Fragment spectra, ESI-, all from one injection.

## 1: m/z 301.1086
major (>25%):
225.056 [C14H9O3- loss of C3H8O2]	240.043 [C14H8O4-•]	255.066 [C15H11O4- loss of C2H6O]	270.090 [C16H14O4-•]	271.097 [C16H15O4- loss of CH2O]
moderate (5-25%):
165.056 [C9H9O3-]	212.048 [C13H8O3-•]	240.078 [C15H12O3-•]	241.051 [C14H9O4- loss of C3H8O]	253.051 [C15H9O4- loss of C2H8O]	256.073	268.074 [C16H12O4-•]	286.085	301.108 [C17H17O5- precursor]
Interpretation: Ion C17H17O5-, likely [M-H]- of C17H18O5; structure open. CE 27.5.

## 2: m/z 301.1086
major (>25%):
243.066 [C14H11O4- loss of C3H6O]	286.085 [C16H14O5-•]	301.108 [C17H17O5- precursor]
moderate (5-25%):
59.014 [C2H3O2-]	112.988 [C4HO4-]	145.029 [C9H5O2-]	169.123	174.032 [C10H6O3-•]	190.028	199.077 [C13H11O2-]	201.020	221.191	244.070	265.181
Interpretation: Ion C17H17O5-, likely [M-H]- of C17H18O5; structure open. CE 27.5.

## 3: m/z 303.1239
major (>25%):
243.066 [C14H11O4- loss of C3H8O]	288.101 [C16H16O5-•]	303.124 [C17H19O5- precursor]
moderate (5-25%):
199.076 [C13H11O2-]	244.070
minor (<5%):
148.017	171.082	187.076	189.019	190.027	201.019	215.071	257.082	289.104
Interpretation: Ion C17H19O5-, likely [M-H]- of C17H20O5; structure open. CE 27.5.

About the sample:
Source given for the study: Clematis chinensis
Acquired on: Q Exactive
Dataset: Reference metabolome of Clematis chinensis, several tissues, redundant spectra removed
